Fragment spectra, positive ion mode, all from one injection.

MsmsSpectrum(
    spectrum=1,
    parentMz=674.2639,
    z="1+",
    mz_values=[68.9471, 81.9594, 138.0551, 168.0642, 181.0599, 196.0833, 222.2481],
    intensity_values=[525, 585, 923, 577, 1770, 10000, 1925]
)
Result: No confident match or formula. Eluted at 91 s.

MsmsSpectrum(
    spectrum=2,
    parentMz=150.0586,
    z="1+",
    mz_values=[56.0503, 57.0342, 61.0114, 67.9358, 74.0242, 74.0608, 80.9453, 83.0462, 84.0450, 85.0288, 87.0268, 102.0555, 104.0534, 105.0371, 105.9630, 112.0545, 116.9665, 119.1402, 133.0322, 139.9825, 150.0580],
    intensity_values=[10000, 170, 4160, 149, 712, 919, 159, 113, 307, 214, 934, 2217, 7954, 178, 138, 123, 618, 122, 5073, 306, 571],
    assignment=["C3H6N+ loss of C2H6O2S", "", "C2H5S+ loss of C3H7NO2", "", "C2H4NO2+ loss of C3H8S", "C3H8NO+ loss of C2H4OS", "", "", "C4H6NO+ loss of CH6OS", "C4H5O2+ loss of CH7NS", "C4H7S+ loss of CH5NO2", "C4H8NO2+ loss of CH4S", "C4H10NS+ loss of CH2O2", "C4H9OS+ loss of CH3NO", "", "", "", "", "C5H9O2S+ loss of NH3", "", "precursor"]
)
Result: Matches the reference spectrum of Methionine. Formula C5H11NO2S, ion [M+H]+, structure CSCCC(N)C(=O)O. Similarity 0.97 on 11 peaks. Eluted at 93 s.

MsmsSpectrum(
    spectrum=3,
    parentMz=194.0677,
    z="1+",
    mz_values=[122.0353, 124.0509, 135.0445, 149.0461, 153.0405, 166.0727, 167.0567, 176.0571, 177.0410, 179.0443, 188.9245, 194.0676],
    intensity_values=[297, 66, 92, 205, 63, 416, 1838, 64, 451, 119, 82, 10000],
    assignment=["C5H4N3O+ loss of C2H4N2O", "", "", "C6H5N4O+ loss of CH3NO", "", "C6H8N5O+ loss of CO", "C6H7N4O2+ loss of HCN", "", "C7H5N4O2+ loss of NH3", "", "", "precursor"]
)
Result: Ion C7H8N5O2+, likely [M+H]+ of C7H7N5O2; structure open. Class: Pteridines and derivatives. (p = 1.00). Eluted at 94 s.
Structure candidates for C7H7N5O2 [M+H]+, most likely first: 6-(hydroxymethyl)-2-imino-1H-pteridin-4-ol, N=c1nc(O)c2nc(CO)cnc2[nH]1: 43%; 2-amino-3-methyl-5H-pteridine-4,6-dione, Cn1c(N)nc2ncc(=O)[nH]c2c1=O: 8%; 2-amino-7-methyl-3,5-dihydropteridine-4,6-dione, Cc1nc2[nH]c(=N)nc(O)c2[nH]c1=O: 5%; 2-amino-3-methyl-8H-pteridine-4,7-dione, Cn1c(N)nc2[nH]c(=O)cnc2c1=O: 3%; none of these: 41%

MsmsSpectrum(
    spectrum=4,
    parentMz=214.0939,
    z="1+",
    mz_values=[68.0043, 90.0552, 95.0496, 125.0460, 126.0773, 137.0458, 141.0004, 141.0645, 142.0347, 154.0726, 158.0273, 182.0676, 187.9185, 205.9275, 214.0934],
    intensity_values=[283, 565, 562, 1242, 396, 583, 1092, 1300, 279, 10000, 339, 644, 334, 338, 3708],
    assignment=["", "C3H8NO2+", "", "C4H5N4O+ loss of C3H7NO2", "", "C5H5N4O+ loss of C2H7NO2", "", "", "", "C5H8N5O+ loss of C2H4O2", "", "C6H8N5O2+ loss of CH4O", "", "", "precursor"]
)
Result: Ion C7H12N5O3+, likely [M+H]+ of C7H11N5O3; structure open. Class: Carboxylic acids and derivatives. (p = 0.97). Eluted at 96 s.
Structure candidates for C7H11N5O3 [M+H]+, most likely first: COC(=O)CNc1nc(N)[nH]c(=O)c1N (in silico): 18%; none of these: 82%

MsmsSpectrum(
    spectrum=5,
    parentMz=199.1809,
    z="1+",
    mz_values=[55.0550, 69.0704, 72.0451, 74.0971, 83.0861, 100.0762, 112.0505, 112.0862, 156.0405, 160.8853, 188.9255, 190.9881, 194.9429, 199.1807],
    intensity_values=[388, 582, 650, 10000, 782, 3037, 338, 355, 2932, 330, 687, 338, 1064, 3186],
    assignment=["", "C5H9+", "C3H6NO+", "C4H12N+", "C6H11+", "C5H10NO+ loss of C6H13N", "", "", "", "", "", "", "", "precursor"]
)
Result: Ion C11H23N2O+, likely [M+H]+ of C11H22N2O; structure open. Class: Organic carbonic acids and derivatives. (p = 0.93). Eluted at 96 s.
Structure candidates for C11H22N2O [M+H]+, most likely first: 3-cyclohexyl-1,1-diethylurea, CCN(CC)C(=O)NC1CCCCC1: 20%; none of these: 80%

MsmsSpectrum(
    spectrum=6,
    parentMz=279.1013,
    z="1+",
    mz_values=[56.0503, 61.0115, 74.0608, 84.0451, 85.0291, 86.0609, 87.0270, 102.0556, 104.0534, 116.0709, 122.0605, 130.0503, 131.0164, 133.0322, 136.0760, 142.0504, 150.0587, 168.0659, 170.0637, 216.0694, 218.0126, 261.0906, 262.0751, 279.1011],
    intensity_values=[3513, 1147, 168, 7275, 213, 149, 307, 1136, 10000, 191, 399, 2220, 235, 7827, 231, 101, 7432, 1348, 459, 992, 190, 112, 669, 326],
    assignment=["C3H6N+", "C2H5S+", "C3H8NO+", "C4H6NO+", "C4H5O2+", "C4H8NO+", "C4H7S+", "C4H8NO2+", "C4H10NS+", "", "C7H8NO+", "C5H8NO3+", "C5H7O2S+", "C5H9O2S+", "", "", "C5H12NO2S+", "C8H10NO3+", "C8H12NOS+", "C9H14NO3S+ loss of CH5NO2", "", "C10H17N2O4S+ loss of H2O", "C10H16NO5S+ loss of NH3", "precursor"]
)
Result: Neutral formula C10H18N2O5S ([M+H]+); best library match gamma-Glutamylmethionine, SMILES CSCCC(NC(=O)CCC(N)C(=O)O)C(=O)O. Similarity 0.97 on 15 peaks. Eluted at 96 s.

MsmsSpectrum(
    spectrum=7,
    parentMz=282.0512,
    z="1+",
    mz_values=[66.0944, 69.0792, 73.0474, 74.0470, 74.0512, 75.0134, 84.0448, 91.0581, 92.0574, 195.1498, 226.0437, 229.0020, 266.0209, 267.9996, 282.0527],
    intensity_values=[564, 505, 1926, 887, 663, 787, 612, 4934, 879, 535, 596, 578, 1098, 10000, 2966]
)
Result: No annotation. Eluted at 97 s.

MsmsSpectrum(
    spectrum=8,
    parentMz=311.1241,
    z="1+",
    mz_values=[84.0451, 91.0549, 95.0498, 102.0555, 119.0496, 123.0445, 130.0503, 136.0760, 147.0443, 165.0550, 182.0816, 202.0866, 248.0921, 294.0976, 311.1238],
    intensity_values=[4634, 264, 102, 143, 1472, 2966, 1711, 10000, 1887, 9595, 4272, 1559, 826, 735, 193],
    assignment=["C4H6NO+", "C7H7+ benzyl/tropylium", "C6H7O+", "", "C8H7O+", "C7H7O2+", "C5H8NO3+", "C8H10NO+ tyrosine immonium", "C9H7O2+", "C9H9O3+", "C9H12NO3+", "C12H12NO2+", "C13H14NO4+ loss of CH5NO2", "C14H16NO6+ loss of NH3", "precursor"]
)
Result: [M+H]+, C14H18N2O6, C(=O)(O)C(Cc1ccc(O)cc1)NC(=O)CCC(N)C(=O)O, Glutamyltyrosine [level 2]. (Organic acids and derivatives > Carboxylic acids and derivatives). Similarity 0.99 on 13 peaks. Eluted at 97 s.

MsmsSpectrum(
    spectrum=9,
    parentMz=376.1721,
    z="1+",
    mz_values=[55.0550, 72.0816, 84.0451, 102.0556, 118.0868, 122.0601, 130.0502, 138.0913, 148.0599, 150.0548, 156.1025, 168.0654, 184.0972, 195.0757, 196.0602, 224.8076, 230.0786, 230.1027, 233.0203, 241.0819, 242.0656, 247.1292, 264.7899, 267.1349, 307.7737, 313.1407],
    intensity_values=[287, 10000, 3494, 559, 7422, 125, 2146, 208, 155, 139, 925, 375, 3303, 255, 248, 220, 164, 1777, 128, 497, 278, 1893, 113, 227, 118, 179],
    assignment=["", "C4H10N+", "C4H6NO+", "C4H8NO2+", "C5H12NO2+", "", "C5H8NO3+", "", "", "", "C8H14NO2+", "", "C9H14NO3+", "", "", "", "", "C10H16NO5+", "", "C10H13N2O5+", "", "C10H19N2O5+", "", "", "", ""]
)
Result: Ion C15H26N3O8+, likely [M+H]+ of C15H25N3O8; structure open. Class: Carboxylic acids and derivatives. (p = 0.99). Eluted at 97 s.
Structure candidates for C15H25N3O8 [M+H]+, most likely first: CC(C)C(NC(=O)CCC(NC(=O)CCC(N)C(=O)O)C(=O)O)C(=O)O (in silico): 19%; none of these: 81%

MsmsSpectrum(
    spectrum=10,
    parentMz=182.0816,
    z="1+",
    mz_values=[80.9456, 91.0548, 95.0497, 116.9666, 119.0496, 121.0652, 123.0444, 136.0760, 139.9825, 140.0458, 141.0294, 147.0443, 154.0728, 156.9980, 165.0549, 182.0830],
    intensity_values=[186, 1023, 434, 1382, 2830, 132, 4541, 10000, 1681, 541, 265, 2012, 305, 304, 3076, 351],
    assignment=["", "C7H7+ loss of C2H5NO3", "C6H7O+ loss of C3H5NO2", "", "C8H7O+ loss of CH5NO2", "", "C7H7O2+ loss of C2H5NO", "C8H10NO+ loss of CH2O2", "", "", "", "C9H7O2+ loss of H2O + NH3", "", "", "C9H9O3+ loss of NH3", "precursor"]
)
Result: [M+H]+ of Tyrosine (C9H11NO3); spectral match. NC(Cc1ccc(O)cc1)C(=O)O. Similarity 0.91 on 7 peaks. May be an in-source fragment of scan 8. Eluted at 98 s.

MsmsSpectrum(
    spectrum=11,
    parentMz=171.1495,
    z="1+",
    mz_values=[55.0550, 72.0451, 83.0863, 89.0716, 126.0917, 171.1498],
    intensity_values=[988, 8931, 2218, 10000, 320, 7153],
    assignment=["C4H7+", "C3H6NO+ loss of C6H13N", "C6H11+ loss of C3H8N2O", "C3H9N2O+ loss of C6H10", "", "precursor"]
)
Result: Ion C9H19N2O+, likely [M+H]+ of C9H18N2O; structure open. (p = 0.91). Eluted at 98 s.
Structure candidates for C9H18N2O [M+H]+, most likely first: 3-Cyclohexyl-1,1-dimethylurea, CN(C)C(=O)NC1CCCCC1: 28%; none of these: 72%

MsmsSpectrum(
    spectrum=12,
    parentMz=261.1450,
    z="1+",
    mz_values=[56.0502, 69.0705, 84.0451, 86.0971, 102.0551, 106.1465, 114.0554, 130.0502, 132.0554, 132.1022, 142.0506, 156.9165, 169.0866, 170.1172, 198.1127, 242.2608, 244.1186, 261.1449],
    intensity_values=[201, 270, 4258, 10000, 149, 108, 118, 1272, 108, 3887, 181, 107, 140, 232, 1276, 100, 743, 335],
    assignment=["C3H6N+", "", "C4H6NO+", "C5H12N+", "C4H8NO2+", "", "", "C5H8NO3+", "", "C6H14NO2+", "C6H8NO3+", "", "C9H13O3+ loss of C2H8N2O2", "C9H16NO2+ loss of C2H5NO3", "C10H16NO3+ loss of CH5NO2", "", "C11H18NO5+ loss of NH3", "precursor"]
)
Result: gamma-Glutamylleucine, C11H20N2O5, [M+H]+, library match (level 2). SMILES CC(C)CC(NC(=O)CCC(N)C(=O)O)C(=O)O No standard was run, so an isomer is possible. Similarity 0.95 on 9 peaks. Eluted at 98 s.

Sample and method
Organism or sample type: Synechococcus elongatus
Instrument: Q Exactive HF
Preparation in this study: Cell pellets from exponentially growing cultures extracted with 20% or 80% MeOH; CutA protein flow-injected with extract; Q Exactive HF.
Sample metadata: genotype: cutA knockout; treatment: CutA protein flow injection; extract: 20% methanol
Project: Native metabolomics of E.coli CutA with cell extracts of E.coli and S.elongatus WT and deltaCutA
Tags: CutA, native metabolomics
